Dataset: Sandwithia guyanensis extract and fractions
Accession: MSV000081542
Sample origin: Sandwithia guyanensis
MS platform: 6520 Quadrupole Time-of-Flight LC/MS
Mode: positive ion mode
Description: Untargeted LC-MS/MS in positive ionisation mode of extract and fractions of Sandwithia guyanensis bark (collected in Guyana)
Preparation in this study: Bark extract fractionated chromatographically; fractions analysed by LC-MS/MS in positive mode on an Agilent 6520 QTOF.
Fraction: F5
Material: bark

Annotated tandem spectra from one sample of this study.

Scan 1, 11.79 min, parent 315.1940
45.033 0.53 = C2H5O+
59.049 0.67 = C3H7O+
69.034 0.57 = C4H5O+
69.070 0.56 = C5H9+
77.039 0.49 = C6H5+
83.084 0.91
111.082 0.73
133.064 1.00 = C9H9O+
157.101 0.76 = C12H13+
249.127 0.55 = C18H17O+ loss of C2H10O2
Interpretation: The ion is C20H27O3+. Confidence 0.96.

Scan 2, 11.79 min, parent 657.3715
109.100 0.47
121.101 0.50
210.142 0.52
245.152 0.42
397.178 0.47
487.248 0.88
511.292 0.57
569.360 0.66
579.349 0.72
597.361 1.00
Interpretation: Unassigned.

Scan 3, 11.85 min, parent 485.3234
109.064 0.08
109.101 0.09 = C8H13+
123.117 0.09 = C9H15+
137.098 0.10
217.160 0.09 = C15H21O+
243.141 0.09
357.205 1.00 = C22H29O4+
424.296 0.17 = C28H40O3+•
425.306 0.11 = C28H41O3+ loss of C2H4O2
467.310 0.16
Interpretation: The ion is C30H45O5+. Confidence 0.98.

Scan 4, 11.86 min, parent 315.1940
57.069 0.76 = C4H9+
81.070 0.70 = C6H9+
83.050 0.54 = C5H7O+
95.086 1.00 = C7H11+
109.099 0.55
121.101 0.80
128.061 0.69 = C10H8+•
131.086 0.55 = C10H11+
205.083 0.75
211.111 0.70 = C15H15O+
Interpretation: The ion is C20H27O3+. Confidence 0.98.
Chance of each structure for C20H26O3 [M+H]+: 4-Oxoretinoic acid, CC(C=CC1=C(C)C(=O)CCC1(C)C)=CC=CC(C)=CC(=O)O, p=6%; Jolkinolide A, CC1=C2C(=CC3C4(C)CCCC(C)(C)C4CCC34OC24)OC1=O, p=5%; something else, p=89%

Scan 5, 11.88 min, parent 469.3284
69.033 0.51 = C4H5O+
81.071 0.48 = C6H9+
109.101 1.00 = C8H13+
121.066 0.50 = C8H9O+
121.100 0.45
135.117 0.44 = C10H15+
149.133 0.50 = C11H17+
175.148 0.82 = C13H19+
365.283 0.46 = C26H37O+
469.329 0.43 = C30H45O4+ (precursor)
Interpretation: The ion is C30H45O4+. Confidence 0.99.

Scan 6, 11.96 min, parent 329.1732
55.054 0.28 = C4H7+
83.049 1.00 = C5H7O+
95.085 0.08 = C7H11+
133.099 0.09
159.080 0.24 = C11H11O+
173.093 0.10
183.114 0.07
199.109 0.14
236.113 0.09
253.119 0.09
Interpretation: The ion is C20H25O4+. Confidence 0.99.

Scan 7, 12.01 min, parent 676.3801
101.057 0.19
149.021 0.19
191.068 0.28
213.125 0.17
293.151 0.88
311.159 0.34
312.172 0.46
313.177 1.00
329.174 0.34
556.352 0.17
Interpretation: Not annotated.

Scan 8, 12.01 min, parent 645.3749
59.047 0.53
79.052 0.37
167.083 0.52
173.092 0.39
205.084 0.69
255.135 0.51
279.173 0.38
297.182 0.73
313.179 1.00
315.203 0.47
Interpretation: No confident match or formula.

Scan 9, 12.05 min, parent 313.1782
67.055 1.00 = C5H7+
69.069 0.76 = C5H9+
95.086 0.65 = C7H11+
105.069 0.76 = C8H9+
107.049 1.00 = C7H7O+
117.067 0.56
125.096 0.64 = C8H13O+
143.085 0.65 = C11H11+
185.058 0.74
196.126 0.73
Interpretation: The ion is C20H25O3+. Confidence 0.97.

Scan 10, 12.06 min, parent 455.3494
81.070 0.45 = C6H9+
83.049 0.61 = C5H7O+
95.085 0.58 = C7H11+
121.101 1.00
123.118 0.40
135.114 0.62
149.097 0.86 = C10H13O+
217.159 0.49 = C15H21O+
437.340 0.29 = C30H45O2+ loss of H2O
455.354 0.46 = C30H47O3+ (precursor)
Interpretation: The ion is C30H47O3+. Confidence 1.00.

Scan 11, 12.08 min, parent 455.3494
83.050 1.00 = C5H7O+
95.087 0.37
107.086 0.17 = C8H11+
121.103 0.40
123.117 0.48 = C9H15+
125.096 0.16 = C8H13O+
135.115 0.39
161.131 0.21
437.339 0.17
455.354 0.31 = C30H47O3+ (precursor)
Interpretation: The ion is C30H47O3+. Confidence 0.99.

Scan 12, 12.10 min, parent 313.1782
69.070 0.57 = C5H9+
107.086 0.48 = C8H11+
131.084 0.29
145.102 0.27 = C11H13+
161.062 0.26
195.080 1.00 = C14H11O+
211.141 0.28
213.091 0.32 = C14H13O2+
225.091 0.40 = C15H13O2+ loss of C5H12O
226.098 0.26 = C15H14O2+•
Interpretation: The ion is C20H25O3+. Confidence 0.99.
Chance of each structure for C20H24O3 [M+H]+: trenbolone acetate, CC(=O)OC1CCC2C3CCC4=CC(=O)CCC4=C3C=CC12C, p=24%; cochlearol Y, CC(C)=CCCC1(C)Oc2ccc(O)cc2C2=CC(=O)CCC21, p=3%; something else, p=73%

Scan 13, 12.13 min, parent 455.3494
83.049 1.00 = C5H7O+
95.084 0.27
121.101 0.73
123.116 0.59 = C9H15+
135.116 0.76 = C10H15+
147.115 0.22
149.095 0.19
187.148 0.26 = C14H19+
339.265 0.20
455.352 0.74 = C30H47O3+ (precursor)
Interpretation: The ion is C30H47O3+. Confidence 0.99.

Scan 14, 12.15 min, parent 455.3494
83.049 1.00 = C5H7O+
107.086 0.23 = C8H11+
121.100 0.91
123.117 0.37 = C9H15+
135.117 0.31 = C10H15+
149.095 0.29
185.131 0.21
191.178 0.26
217.158 0.32 = C15H21O+
455.351 0.38 = C30H47O3+ (precursor)
Interpretation: The ion is C30H47O3+. Confidence 1.00.

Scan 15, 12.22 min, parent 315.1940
95.084 0.55
105.070 0.64 = C8H9+
109.063 0.48
109.101 0.44 = C8H13+
121.100 0.66
145.101 0.60 = C11H13+
169.101 0.89 = C13H13+
197.096 1.00 = C14H13O+
212.120 0.47 = C15H16O+•
229.158 0.67
Interpretation: The ion is C20H27O3+. Confidence 0.99.

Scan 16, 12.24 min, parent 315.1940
57.033 0.89 = C3H5O+
81.070 0.66 = C6H9+
93.070 0.52 = C7H9+
143.085 0.61 = C11H11+
159.116 1.00 = C12H15+
161.097 0.59 = C11H13O+
169.101 0.72 = C13H13+
187.112 0.54 = C13H15O+
195.118 0.56 = C15H15+
213.126 0.45
Interpretation: The ion is C20H27O3+. Confidence 0.99.

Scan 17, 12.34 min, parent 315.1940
69.071 1.00 = C5H9+
83.086 0.42 = C6H11+
95.085 0.53 = C7H11+
105.070 0.81 = C8H9+
109.065 0.36 = C7H9O+
118.078 0.53 = C9H10+•
157.100 0.38
174.103 0.47
181.100 0.40
197.099 0.36
Interpretation: The ion is C20H27O3+. Confidence 0.99.

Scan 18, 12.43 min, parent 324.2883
79.055 0.37 = C6H7+
83.084 0.29
109.102 0.40 = C8H13+
119.086 0.48 = C9H11+
121.101 1.00
123.117 0.59 = C9H15+
149.129 0.33
161.132 0.51 = C12H17+
163.147 0.22
289.250 0.40
Interpretation: The ion is C20H38NO2+. Likely class: Prenol lipids. Confidence 1.00.

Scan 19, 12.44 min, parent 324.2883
67.054 0.28 = C5H7+
81.069 0.33 = C6H9+
93.069 0.58 = C7H9+
95.086 1.00 = C7H11+
97.101 0.45 = C7H13+
105.069 0.24
107.086 0.39 = C8H11+
109.100 0.50
161.133 0.33 = C12H17+
163.147 0.57
Interpretation: The ion is C20H38NO2+. Confidence 1.00.

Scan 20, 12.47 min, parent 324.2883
81.071 0.51 = C6H9+
95.085 0.77 = C7H11+
105.068 0.28
117.068 0.37
123.115 0.44
125.095 0.45 = C8H13O+
149.134 0.39
151.149 0.53 = C11H19+
163.149 1.00 = C12H19+
167.083 0.33
Interpretation: The ion is C20H38NO2+. Confidence 0.99.
Chance of each structure for C20H34O2 [M+NH4]+: C=C1CCC2C(C)(C)CCCC2(C)C1CCC(C)CC(=O)O, p=11%; mestanolone m, CC12CCC(O)CC1CCC1C2CCC2(C)C1CCC2(C)O, p=8%; CCC1(C)CCCC2(C)C3CCC(C)(OC(C)=O)C3CCC12, p=4%; C=C1CCC2C(C)(C)CCCC2(C)C1CCC(C)COC=O, p=3%; something else, p=74%

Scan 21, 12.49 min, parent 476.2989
97.102 0.47 = C7H13+
99.045 0.77 = C5H7O2+
139.075 0.33 = C8H11O2+
203.107 0.40 = C13H15O2+
229.123 0.25 = C15H17O2+
231.139 1.00 = C15H19O2+
243.138 0.30 = C16H19O2+
271.135 0.43
289.146 0.33
311.166 0.34
Interpretation: The ion is C27H42NO6+. Confidence 0.91.

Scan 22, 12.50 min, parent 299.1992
55.054 0.79 = C4H7+
69.070 0.90 = C5H9+
77.040 0.45
81.070 1.00 = C6H9+
85.100 0.42 = C6H13+
95.086 0.61 = C7H11+
107.049 0.62 = C7H7O+
131.086 0.37 = C10H11+
133.102 0.49
143.088 0.57
Interpretation: The ion is C20H27O2+. Confidence 1.00.
Chance of each structure for C20H26O2 [M+H]+: Norethindrone, C#CC1(O)CCC2C3CCC4=CC(=O)CCC4C3CCC21C, p=16%; CC(C)c1cc2c3c(c1)OC(=O)C31CCCC(C)(C)C1CC2, p=5%; Hedychenone, CC1=CC(=O)C2C(C)(C)CCCC2(C)C1C=Cc1ccoc1, p=3%; something else, p=76%

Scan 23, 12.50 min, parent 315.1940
55.055 0.47 = C4H7+
69.071 0.66 = C5H9+
81.071 1.00 = C6H9+
91.054 0.21 = C7H7+
119.085 0.51
123.117 0.48 = C9H15+
171.080 0.23 = C12H11O+
174.064 0.20
213.124 0.19
227.142 0.44 = C16H19O+ loss of C4H8O2
Interpretation: The ion is C20H27O3+. Confidence 0.99.
Chance of each structure for C20H26O3 [M+H]+: 4-Oxoretinoic acid, CC(C=CC1=C(C)C(=O)CCC1(C)C)=CC=CC(C)=CC(=O)O, p=32%; Jolkinolide A, CC1=C2C(=CC3C4(C)CCCC(C)(C)C4CCC34OC24)OC1=O, p=5%; CC(C)=CCCC(C)=CC1CC12COC(=O)C1C(C=O)=CCC12, p=5%; something else, p=58%

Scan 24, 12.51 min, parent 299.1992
55.054 0.65 = C4H7+
69.069 0.40
81.070 1.00 = C6H9+
95.084 0.47
105.070 0.66 = C8H9+
107.048 0.58 = C7H7O+
121.065 0.38 = C8H9O+
145.101 0.44 = C11H13+
159.082 0.46
189.091 0.52 = C12H13O2+
Interpretation: The ion is C20H27O2+. Confidence 1.00.

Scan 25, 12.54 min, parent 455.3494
95.085 0.76 = C7H11+
107.085 0.89 = C8H11+
109.100 0.75 = C8H13+
121.100 0.61
123.116 0.91 = C9H15+
135.079 0.57
135.115 0.67
149.093 0.54
217.159 0.69 = C15H21O+
437.342 1.00 = C30H45O2+ loss of H2O
Interpretation: The ion is C30H47O3+. Confidence 1.00.

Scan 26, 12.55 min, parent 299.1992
67.054 0.75 = C5H7+
69.070 0.93 = C5H9+
79.054 0.50 = C6H7+
81.070 0.61 = C6H9+
91.053 0.68 = C7H7+
93.070 1.00 = C7H9+
95.085 0.63 = C7H11+
119.048 0.44 = C8H7O+
133.101 0.37 = C10H13+
173.097 0.42 = C12H13O+
Interpretation: The ion is C20H27O2+. Confidence 0.95.

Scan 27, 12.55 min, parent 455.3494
81.070 0.83 = C6H9+
95.086 0.99 = C7H11+
97.064 0.73 = C6H9O+
107.086 0.66 = C8H11+
109.101 0.95 = C8H13+
119.085 0.93 = C9H11+
123.117 1.00 = C9H15+
135.118 0.73
187.147 0.72
437.340 0.93 = C30H45O2+ loss of H2O
Interpretation: The ion is C30H47O3+. Confidence 1.00.
Chance of each structure for C30H46O3 [M+H]+: lucidal, CC(C=O)=CCCC(C)C1CCC2(C)C3=C(CCC12C)C1(C)CCC(O)C(C)(C)C1CC3=O, p=6%; CC1(C)CCC2(C)CC(=O)C3(C)C4=C(CCC3(C)C2C1)C1(C)CCC(O)C(C)(C)C1CC4=O, p=5%; something else, p=89%

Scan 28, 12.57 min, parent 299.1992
55.053 0.67 = C4H7+
69.070 0.52 = C5H9+
77.039 0.60 = C6H5+
81.070 1.00 = C6H9+
93.069 0.66 = C7H9+
107.049 0.90 = C7H7O+
107.085 0.48 = C8H11+
173.096 0.94 = C12H13O+
182.106 0.48
189.089 0.49
Interpretation: The ion is C20H27O2+. Confidence 0.96.

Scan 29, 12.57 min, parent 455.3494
55.054 0.63 = C4H7+
81.070 0.50 = C6H9+
93.069 0.85 = C7H9+
109.100 1.00 = C8H13+
119.086 0.94 = C9H11+
121.100 0.70
135.081 0.54 = C9H11O+
149.096 0.94 = C10H13O+
149.132 0.62 = C11H17+
437.344 0.76
Interpretation: Likely formula C30H46O3 ([M+H]+, ion C30H47O3+). Confidence 0.83.

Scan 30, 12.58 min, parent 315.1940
55.054 1.00 = C4H7+
69.070 0.79 = C5H9+
115.055 0.30 = C9H7+
119.085 0.70 = C9H11+
139.075 0.29 = C8H11O2+
145.101 0.40 = C11H13+
149.095 0.32
173.094 0.40
203.106 0.55 = C13H15O2+
239.144 0.27 = C17H19O+ loss of C3H8O2
Interpretation: The ion is C20H27O3+. Confidence 0.98.
Chance of each structure for C20H26O3 [M+H]+: Jolkinolide A, CC1=C2C(=CC3C4(C)CCCC(C)(C)C4CCC34OC24)OC1=O, p=20%; something else, p=80%

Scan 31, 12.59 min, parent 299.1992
67.055 1.00 = C5H7+
69.070 0.86 = C5H9+
81.070 0.58 = C6H9+
93.070 0.70 = C7H9+
105.071 0.59 = C8H9+
107.085 0.48 = C8H11+
123.080 0.48 = C8H11O+
143.084 0.35
161.095 0.29
197.132 0.30 = C15H17+
Interpretation: The ion is C20H27O2+. Confidence 1.00.
Chance of each structure for C20H26O2 [M+H]+: Norethynodrel, C#CC1(O)CCC2C3CCC4=C(CCC(=O)C4)C3CCC21C, p=9%; norethindrone, C#CC1(O)CCC2C3CC=C4CC(=O)CCC4C3CCC21C, p=5%; something else, p=86%

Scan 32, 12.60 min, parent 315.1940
55.054 0.52 = C4H7+
85.065 0.56 = C5H9O+
93.070 0.76 = C7H9+
105.069 0.42 = C8H9+
139.075 1.00 = C8H11O2+
155.086 0.39 = C12H11+
157.101 0.96 = C12H13+
203.108 0.78
232.123 0.36
255.173 0.47
Interpretation: The ion is C20H27O3+. Confidence 0.96.

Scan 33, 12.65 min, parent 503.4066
81.071 0.56 = C6H9+
95.086 0.39 = C7H11+
109.101 0.84 = C8H13+
121.101 0.68
123.117 1.00 = C9H15+
149.096 0.77 = C10H13O+
199.149 0.48 = C15H19+
217.158 0.57 = C15H21O+
439.357 0.50 = C30H47O2+ loss of C2H8O2
485.395 0.73
Interpretation: The ion is C32H55O4+. Confidence 0.96.

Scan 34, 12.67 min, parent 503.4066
95.085 1.00 = C7H11+
109.101 0.52 = C8H13+
123.117 0.93 = C9H15+
161.135 0.43
175.148 0.30 = C13H19+
187.148 0.32 = C14H19+
203.142 0.33 = C14H19O+
203.178 0.37
217.195 0.40 = C16H25+
503.413 0.34 = C32H55O4+ (precursor)
Interpretation: The ion is C32H55O4+. Confidence 0.95.

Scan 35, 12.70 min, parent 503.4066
81.068 0.61
95.085 0.97 = C7H11+
109.101 0.58 = C8H13+
121.101 0.49
123.117 1.00 = C9H15+
127.111 0.45
133.101 0.41 = C10H13+
217.159 0.60 = C15H21O+
439.362 0.48
503.408 0.43 = C32H55O4+ (precursor)
Interpretation: The ion is C32H55O4+. Confidence 0.97.

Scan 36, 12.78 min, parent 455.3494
135.116 0.32 = C10H15+
189.162 0.62
207.173 0.91
215.141 0.31
229.158 1.00 = C16H21O+
231.175 0.32 = C16H23O+
233.153 0.32 = C15H21O2+
247.169 0.54 = C16H23O2+
437.342 0.43 = C30H45O2+ loss of H2O
455.350 0.42 = C30H47O3+ (precursor)
Interpretation: The ion is C30H47O3+. Confidence 1.00.

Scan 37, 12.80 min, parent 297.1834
79.054 0.59 = C6H7+
91.053 0.94 = C7H7+
93.069 0.52 = C7H9+
105.069 0.75 = C8H9+
107.085 0.78 = C8H11+
128.065 0.40
142.077 0.58
157.101 1.00 = C12H13+
167.086 0.41 = C13H11+
185.096 0.75 = C13H13O+
Interpretation: The ion is C20H25O2+. Confidence 1.00.

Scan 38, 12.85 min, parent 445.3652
55.054 0.83 = C4H7+
83.086 0.61 = C6H11+
97.102 0.92 = C7H13+
107.085 0.71 = C8H11+
121.101 0.82
123.117 0.80 = C9H15+
135.116 0.63 = C10H15+
147.044 0.51
159.117 0.71 = C12H15+
161.133 1.00 = C12H17+
Interpretation: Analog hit: Protopanaxadiol | CC(C)=CCCC(C)(O)C1CCC2(C)C1C(O)CC1C3(C)CCC(O)C(C)(C)C3CCC12C | [M+H-H2O]+ | delta +1.9793 | +O -CH2. 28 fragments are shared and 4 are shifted. That gives C29H49O3+. The link is tentative.
